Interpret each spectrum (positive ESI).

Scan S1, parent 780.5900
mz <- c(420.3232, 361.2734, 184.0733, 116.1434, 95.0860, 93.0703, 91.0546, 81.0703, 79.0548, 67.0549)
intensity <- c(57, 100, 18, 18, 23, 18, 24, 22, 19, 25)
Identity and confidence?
Fragments: 420.3232 C22H47NO4P+, 361.2734 C23H37O3+. The ion is C45H83NO7P+. Likely class: Glycerophospholipids. Observed at 652 s.

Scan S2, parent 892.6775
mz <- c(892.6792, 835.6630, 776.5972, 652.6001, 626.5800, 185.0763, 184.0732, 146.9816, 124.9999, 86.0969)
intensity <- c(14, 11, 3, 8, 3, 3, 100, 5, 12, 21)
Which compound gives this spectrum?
Fragments: 184.0732 C5H15NO4P+, 86.0969 C5H12N+. Lipid PC 44:5 (C52H94NO8P, [M+H]+); chains and positions are not fixed. Observed at 658 s.

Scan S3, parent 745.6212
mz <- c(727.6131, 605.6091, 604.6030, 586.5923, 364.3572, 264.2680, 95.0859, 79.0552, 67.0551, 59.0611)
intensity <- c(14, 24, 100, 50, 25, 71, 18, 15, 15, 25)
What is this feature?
Fragments: 604.6030 C40H78NO2+, 264.2680 C18H34N+. The ion is C42H86N2O6P+. Likely class: Organic phosphoric acids and derivatives. Observed at 661 s.

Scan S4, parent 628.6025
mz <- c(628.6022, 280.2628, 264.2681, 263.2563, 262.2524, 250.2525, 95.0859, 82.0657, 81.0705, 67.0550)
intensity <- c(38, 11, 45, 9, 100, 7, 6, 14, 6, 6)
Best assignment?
The ion is C42H78NO2+. Observed at 665 s.

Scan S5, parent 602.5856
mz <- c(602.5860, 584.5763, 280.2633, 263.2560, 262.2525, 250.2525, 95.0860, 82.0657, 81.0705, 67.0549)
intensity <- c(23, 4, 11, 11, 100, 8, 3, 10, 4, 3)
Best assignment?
The ion is C40H76NO2+. Likely class: Fatty Acyls. Observed at 666 s.

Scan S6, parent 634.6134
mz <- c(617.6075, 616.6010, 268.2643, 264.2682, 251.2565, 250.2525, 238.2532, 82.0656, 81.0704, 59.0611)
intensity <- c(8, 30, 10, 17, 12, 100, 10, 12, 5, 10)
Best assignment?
C41H80NO3+; most likely C41H79NO3 as [M+H]+. No structure assigned. Observed at 674 s.

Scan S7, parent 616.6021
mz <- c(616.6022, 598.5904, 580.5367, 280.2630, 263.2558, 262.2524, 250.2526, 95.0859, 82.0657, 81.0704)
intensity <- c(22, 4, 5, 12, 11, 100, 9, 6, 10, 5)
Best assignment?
The ion is C41H78NO2+. Co-elutes with S6, which gives this ion as a fragment: possibly formed in the source. Observed at 678 s.

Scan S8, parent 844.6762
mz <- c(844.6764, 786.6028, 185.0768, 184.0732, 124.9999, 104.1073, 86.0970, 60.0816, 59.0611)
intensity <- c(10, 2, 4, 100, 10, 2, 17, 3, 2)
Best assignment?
Fragments: 184.0732 C5H15NO4P+, 86.0970 C5H12N+. Level 3: PC 40:1 | C48H94NO8P | [M+H]+. Observed at 680 s.

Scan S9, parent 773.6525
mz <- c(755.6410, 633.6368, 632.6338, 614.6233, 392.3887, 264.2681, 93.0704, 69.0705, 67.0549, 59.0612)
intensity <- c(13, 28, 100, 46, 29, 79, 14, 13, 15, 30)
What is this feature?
The ion is C44H90N2O6P+. Likely class: Organic phosphoric acids and derivatives. Observed at 684 s.

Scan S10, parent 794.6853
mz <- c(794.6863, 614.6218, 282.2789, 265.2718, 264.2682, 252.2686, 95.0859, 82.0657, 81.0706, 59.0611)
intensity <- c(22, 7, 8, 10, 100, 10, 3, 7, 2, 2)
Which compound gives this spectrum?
Fragment formulas: 614.6218 C42H80NO+, 282.2789 C18H36NO+, 264.2682 C18H34N+, 252.2686 C17H34N+, 82.0657 C5H8N+. C48H92NO7+; most likely C48H93NO8 as [M+H-H2O]+. No structure assigned. Likely class: Sphingolipids. Observed at 687 s.

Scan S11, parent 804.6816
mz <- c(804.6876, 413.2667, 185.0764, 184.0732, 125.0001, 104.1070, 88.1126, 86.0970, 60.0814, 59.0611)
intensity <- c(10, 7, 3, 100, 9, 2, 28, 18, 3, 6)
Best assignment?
Main product ions: 184.0732 C5H15NO4P+, 88.1126 C5H14N+. Level 3: PC O-38:0 | C46H94NO7P | [M+H]+. Sum composition; the individual chains are not resolved. Observed at 692 s.

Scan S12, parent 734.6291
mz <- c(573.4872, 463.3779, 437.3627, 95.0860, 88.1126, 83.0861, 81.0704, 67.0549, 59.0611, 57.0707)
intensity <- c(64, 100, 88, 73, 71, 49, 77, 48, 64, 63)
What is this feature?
The ion is C45H84NO6+. Likely class: Glycerolipids. Observed at 693 s.

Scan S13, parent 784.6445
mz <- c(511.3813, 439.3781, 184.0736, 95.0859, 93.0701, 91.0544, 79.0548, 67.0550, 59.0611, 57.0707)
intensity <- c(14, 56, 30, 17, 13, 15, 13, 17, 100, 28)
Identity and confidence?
Lipid: TG 46:6 (C49H82O6, [M+NH4]+). Observed at 698 s.

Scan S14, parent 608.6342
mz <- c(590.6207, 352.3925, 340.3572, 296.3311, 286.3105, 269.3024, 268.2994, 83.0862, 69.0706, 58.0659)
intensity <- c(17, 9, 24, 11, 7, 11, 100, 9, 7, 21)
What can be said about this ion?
Fragment formulas: 340.3572 C22H46NO+, 296.3311 C20H42N+, 268.2994 C18H38N+, 58.0659 C3H8N+. C40H82NO2+; most likely C40H81NO2 as [M+H]+. No structure assigned. Observed at 706 s.
Chance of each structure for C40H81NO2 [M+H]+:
- N-[(2S,3R)-3-hydroxyoctadecan-2-yl]docosanamide, CCCCCCCCCCCCCCCCCCCCCC(=O)NC(C)C(O)CCCCCCCCCCCCCCC, p=0.30
- something else, p=0.70

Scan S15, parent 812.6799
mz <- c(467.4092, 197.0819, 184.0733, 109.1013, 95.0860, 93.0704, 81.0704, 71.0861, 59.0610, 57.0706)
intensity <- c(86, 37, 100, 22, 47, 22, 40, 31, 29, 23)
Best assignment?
Formula only (level 4): ion C51H90NO6+; adduct uncertain. Observed at 717 s.

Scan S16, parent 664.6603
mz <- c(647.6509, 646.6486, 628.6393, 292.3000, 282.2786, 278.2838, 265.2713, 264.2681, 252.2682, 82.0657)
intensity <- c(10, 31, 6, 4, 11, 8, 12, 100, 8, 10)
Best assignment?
Fragments: 646.6486 C43H84NO2+, 282.2786 C18H36NO+, 278.2838 C19H36N+, 264.2681 C18H34N+, 252.2682 C17H34N+, 82.0657 C5H8N+. Cer 18:1;O2/25:0, C43H85NO3, [M+H]+; ceramide by its class-specific fragments. Double-bond positions are not determined. Observed at 719 s.

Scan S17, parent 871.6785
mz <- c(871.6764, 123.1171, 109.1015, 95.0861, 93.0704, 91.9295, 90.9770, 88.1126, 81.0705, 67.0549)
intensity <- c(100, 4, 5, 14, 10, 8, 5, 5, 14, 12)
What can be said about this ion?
Tentative composition C55H92NaO6+. Observed at 724 s.

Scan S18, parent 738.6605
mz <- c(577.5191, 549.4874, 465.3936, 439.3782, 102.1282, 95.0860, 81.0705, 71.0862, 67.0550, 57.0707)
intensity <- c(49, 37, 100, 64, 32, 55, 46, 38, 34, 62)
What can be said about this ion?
The ion is C45H88NO6+. Likely class: Glycerolipids. Observed at 726 s.

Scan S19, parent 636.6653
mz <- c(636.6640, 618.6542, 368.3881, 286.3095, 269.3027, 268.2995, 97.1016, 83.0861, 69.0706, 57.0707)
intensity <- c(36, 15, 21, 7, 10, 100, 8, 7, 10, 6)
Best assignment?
The ion is C42H86NO2+. Observed at 726 s.

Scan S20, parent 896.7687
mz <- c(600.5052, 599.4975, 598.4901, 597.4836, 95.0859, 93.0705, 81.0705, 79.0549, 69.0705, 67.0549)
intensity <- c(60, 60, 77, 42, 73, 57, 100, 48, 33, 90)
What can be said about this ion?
Main product ions: 95.0859 C7H11+, 81.0705 C6H9+, 67.0549 C5H7+. The ion is C57H102NO6+. Likely class: Glycerolipids. Observed at 736 s.

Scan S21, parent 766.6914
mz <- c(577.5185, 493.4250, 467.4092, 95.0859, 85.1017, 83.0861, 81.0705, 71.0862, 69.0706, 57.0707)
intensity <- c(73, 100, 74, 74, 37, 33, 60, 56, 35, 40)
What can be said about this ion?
Fragment formulas: 577.5185 C37H69O4+, 493.4250 C31H57O4+, 467.4092 C29H55O4+, 95.0859 C7H11+. The ion is C47H92NO6+. Likely class: Glycerolipids. Observed at 744 s.

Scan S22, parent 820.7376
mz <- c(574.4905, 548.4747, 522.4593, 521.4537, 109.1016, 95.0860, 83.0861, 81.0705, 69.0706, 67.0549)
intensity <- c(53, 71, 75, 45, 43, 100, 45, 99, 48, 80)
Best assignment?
The ion is C51H98NO6+. Likely class: Glycerolipids. Observed at 745 s.

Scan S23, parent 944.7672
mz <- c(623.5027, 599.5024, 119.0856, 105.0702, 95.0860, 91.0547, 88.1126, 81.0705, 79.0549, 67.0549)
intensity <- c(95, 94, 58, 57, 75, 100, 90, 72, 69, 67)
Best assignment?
The ion is C61H102NO6+. Likely class: Glycerolipids. Observed at 750 s.

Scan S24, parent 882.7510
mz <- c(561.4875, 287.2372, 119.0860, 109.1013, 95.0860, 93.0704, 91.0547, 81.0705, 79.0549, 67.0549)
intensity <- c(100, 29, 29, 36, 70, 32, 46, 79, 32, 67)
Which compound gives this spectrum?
Lipid: TG 53:6 (C56H96O6, [M+NH4]+). Observed at 753 s.

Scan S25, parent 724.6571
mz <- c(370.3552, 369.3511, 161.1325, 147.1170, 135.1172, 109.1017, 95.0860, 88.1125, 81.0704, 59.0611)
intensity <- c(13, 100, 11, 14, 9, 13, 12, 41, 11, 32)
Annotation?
The ion is C48H86NO3+. Observed at 754 s.

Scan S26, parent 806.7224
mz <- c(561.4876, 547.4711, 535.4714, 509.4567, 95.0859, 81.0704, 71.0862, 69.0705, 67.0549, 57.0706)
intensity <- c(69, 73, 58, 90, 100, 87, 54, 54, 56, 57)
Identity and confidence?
The ion is C50H96NO6+. Likely class: Glycerolipids. Observed at 755 s.

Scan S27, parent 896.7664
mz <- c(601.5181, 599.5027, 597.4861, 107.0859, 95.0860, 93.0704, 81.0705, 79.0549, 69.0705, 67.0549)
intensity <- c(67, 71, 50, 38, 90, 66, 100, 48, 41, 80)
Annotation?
The ion is C57H102NO6+. Likely class: Glycerolipids. Observed at 757 s.

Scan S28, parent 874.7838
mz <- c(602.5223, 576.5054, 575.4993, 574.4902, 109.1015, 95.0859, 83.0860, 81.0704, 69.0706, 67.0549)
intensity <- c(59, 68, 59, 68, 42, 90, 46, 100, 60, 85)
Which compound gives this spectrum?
The ion is C55H104NO6+. Likely class: Glycerolipids. Observed at 762 s.

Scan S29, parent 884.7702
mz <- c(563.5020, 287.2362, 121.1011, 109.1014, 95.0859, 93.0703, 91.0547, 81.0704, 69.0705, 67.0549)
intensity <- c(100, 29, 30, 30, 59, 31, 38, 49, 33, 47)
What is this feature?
triacylglycerol; TG 53:5; C56H98O6; [M+NH4]+. Observed at 768 s.

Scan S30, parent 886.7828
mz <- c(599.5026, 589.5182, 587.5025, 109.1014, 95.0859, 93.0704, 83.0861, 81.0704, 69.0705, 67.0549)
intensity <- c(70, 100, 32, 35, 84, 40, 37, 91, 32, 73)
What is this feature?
The ion is C56H104NO6+. Likely class: Glycerolipids. Observed at 777 s.

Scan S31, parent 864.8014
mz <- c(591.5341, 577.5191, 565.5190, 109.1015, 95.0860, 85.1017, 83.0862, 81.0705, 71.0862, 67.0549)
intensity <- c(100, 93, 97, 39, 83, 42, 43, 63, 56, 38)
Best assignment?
Fragments: 591.5341 C38H71O4+, 577.5191 C37H69O4+, 565.5190 C36H69O4+, 95.0860 C7H11+. The ion is C54H106NO6+. Likely class: Glycerolipids. Observed at 804 s.

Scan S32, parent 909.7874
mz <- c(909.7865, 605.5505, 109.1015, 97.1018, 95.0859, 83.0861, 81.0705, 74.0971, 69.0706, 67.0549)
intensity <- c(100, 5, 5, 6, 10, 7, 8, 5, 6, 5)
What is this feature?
C57H106NaO6+; most likely C57H106O6 as [M+Na]+. No structure assigned. Likely class: Glycerolipids. Observed at 808 s.

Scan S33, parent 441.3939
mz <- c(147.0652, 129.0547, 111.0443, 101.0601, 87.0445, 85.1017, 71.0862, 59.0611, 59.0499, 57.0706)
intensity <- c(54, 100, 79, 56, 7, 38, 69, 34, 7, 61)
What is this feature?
C27H53O4+; most likely C27H52O4 as [M+H]+. No structure assigned. Likely class: Fatty Acyls. Observed at 1020 s.
Chance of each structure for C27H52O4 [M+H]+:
- CCCCCCCCCCCCCOC(=O)CCCCC(=O)OCCCCCCCC (in silico), p=0.14
- something else, p=0.86

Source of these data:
Species: Homo sapiens
Preparation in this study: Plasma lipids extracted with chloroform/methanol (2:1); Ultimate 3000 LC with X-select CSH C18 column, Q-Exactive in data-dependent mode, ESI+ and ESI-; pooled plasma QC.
Material: plasma
Extract: chloroform/methanol (2:1)
Title: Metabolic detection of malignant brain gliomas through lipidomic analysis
Keywords: Malignant brain gliomas, Lipidomics
Repository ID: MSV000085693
